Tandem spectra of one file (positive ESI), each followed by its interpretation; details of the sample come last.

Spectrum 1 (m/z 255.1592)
**STRONG, above 20% of base peak** 107.049 [C7H7O+] / 121.101 [C9H13+] / 135.117 [C10H15+] / 145.101 [C11H13+] / 149.096 [C10H13O+] / 163.112 [C11H15O+ loss of C3H8O3] / 173.096 [C12H13O+ loss of C2H10O3] / 191.107 [C12H15O2+ loss of C2H8O2] / 227.128 [C12H19O4+ loss of C2H4] / 255.158 [C14H23O4+ precursor]
**WEAK, below 20%** 131.086 [C10H11+] / 181.122 [C11H17O2+ loss of C3H6O2] / 209.117 [C12H17O3+ loss of C2H6O] / 237.148 [C14H21O3+ loss of H2O]
Assignment: The ion is C14H23O4+. Observed at 10.8 min.

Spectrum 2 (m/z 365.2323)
**STRONG, above 20% of base peak** 57.034 [C3H5O+] / 147.081 [C10H11O+] / 217.158 [C15H21O+] / 255.174 [C18H23O+] / 273.184 [C18H25O2+ loss of C3H8O3] / 347.222 [C21H31O4+ loss of H2O] / 365.233 [C21H33O5+ precursor]
**WEAK, below 20%** 109.065 [C7H9O+] / 119.086 [C9H11+] / 131.070 [C6H11O3+] / 135.080 [C9H11O+] / 145.101 [C11H13+] / 201.127 [C14H17O+] / 347.184
Assignment: The ion is C21H33O5+. Observed at 10.8 min.

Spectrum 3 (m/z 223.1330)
**STRONG, above 20% of base peak** 67.055 [C5H7+] / 81.034 [C5H5O+] / 81.070 [C6H9+] / 93.070 [C7H9+] / 95.086 [C7H11+] / 107.049 [C7H7O+] / 123.081 [C8H11O+] / 135.117 [C10H15+ loss of C3H4O3] / 145.065 [C10H9O+ loss of C3H10O2] / 149.023 / 159.117 [C12H15+ loss of CH2O2 + H2O] / 177.055 / 187.112 [C13H15O+ loss of 2 H2O]
**WEAK, below 20%** 121.065 [C8H9O+]
Assignment: The ion is C13H19O3+. Observed at 10.9 min.

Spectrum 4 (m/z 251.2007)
**STRONG, above 20% of base peak** 81.070 [C6H9+] / 95.086 [C7H11+] / 109.101 [C8H13+] / 233.190 [C16H25O+ loss of H2O] / 251.201 [C16H27O2+ precursor]
**WEAK, below 20%** 67.055 [C5H7+] / 69.071 [C5H9+] / 83.086 [C6H11+] / 93.070 [C7H9+] / 107.086 [C8H11+] / 121.101 [C9H13+] / 123.117 [C9H15+] / 133.101 [C10H13+] / 215.180 [C16H23+ loss of 2 H2O]
Assignment: The ion is C16H27O2+. Class: Fatty Acyls. Observed at 11.1 min.

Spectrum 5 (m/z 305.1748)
**STRONG, above 20% of base peak** 231.138 [C15H19O2+ loss of C3H6O2] / 287.164 [C18H23O3+ loss of H2O] / 305.176 [C18H25O4+ precursor]
**WEAK, below 20%** 57.034 [C3H5O+] / 109.065 [C7H9O+] / 133.065 [C9H9O+] / 137.097 [C9H13O+] / 149.060 [C9H9O2+] / 191.071 [C11H11O3+] / 241.159 [C17H21O+ loss of CH2O2 + H2O] / 245.153 [C16H21O2+ loss of C2H4O2] / 259.170 [C17H23O2+ loss of CH2O2]
Assignment: The ion is C18H25O4+. Observed at 11.2 min.

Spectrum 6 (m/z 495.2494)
**STRONG, above 20% of base peak** 120.081 [C8H10N+] / 165.091 [C10H13O2+] / 284.164 [C18H22NO2+] / 302.175 [C18H24NO3+] / 449.243 [C27H33N2O4+ loss of CH2O2] / 495.249 [C28H35N2O6+ precursor]
**WEAK, below 20%** 137.096 [C9H13O+] / 166.086 [C9H12NO2+] / 256.170 [C17H22NO+] / 330.170 [C19H24NO4+] / 348.181 [C19H26NO5+] / 403.237 / 477.238 [C28H33N2O5+ loss of H2O]
Assignment: The ion is C28H35N2O6+. Observed at 11.4 min.

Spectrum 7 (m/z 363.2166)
**STRONG, above 20% of base peak** 289.179 [C18H25O3+ loss of C3H6O2] / 363.216 [C21H31O5+ precursor]
**WEAK, below 20%** 67.055 [C5H7+] / 107.086 [C8H11+] / 109.101 [C8H13+] / 133.101 [C10H13+] / 135.081 [C9H11O+] / 159.080 [C11H11O+] / 233.154 [C15H21O2+] / 271.170 [C18H23O2+ loss of C3H8O3] / 289.105 / 325.082 / 327.078 / 345.281
Assignment: The ion is C21H31O5+. Observed at 11.5 min.

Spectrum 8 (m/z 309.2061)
**STRONG, above 20% of base peak** 273.185 [C18H25O2+ loss of 2 H2O] / 291.195 [C18H27O3+ loss of H2O]
**WEAK, below 20%** 57.034 / 81.070 [C6H9+] / 97.102 [C7H13+] / 107.086 [C8H11+] / 109.065 [C7H9O+] / 119.086 [C9H11+] / 123.081 [C8H11O+] / 125.096 [C8H13O+] / 147.081 [C10H11O+] / 189.112 [C9H17O4+] / 219.137 / 309.205 [C18H29O4+ precursor]
Assignment: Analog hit: FA 18:2;O3 | [M+H-2H2O]+ | delta +15.9949 | +O. 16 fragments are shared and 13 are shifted. Ion formula C18H29O4+. The formula is firmer than the structure. Observed at 11.5 min.

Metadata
Organism: Solanum
Acquired on: Q Exactive Plus
Preparation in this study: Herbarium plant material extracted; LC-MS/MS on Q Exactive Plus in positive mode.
Sample metadata: method: positive mode, Q Exactive Plus; material: herbarium plant specimen
Study: RFA Herbarium Solanum samples 2018
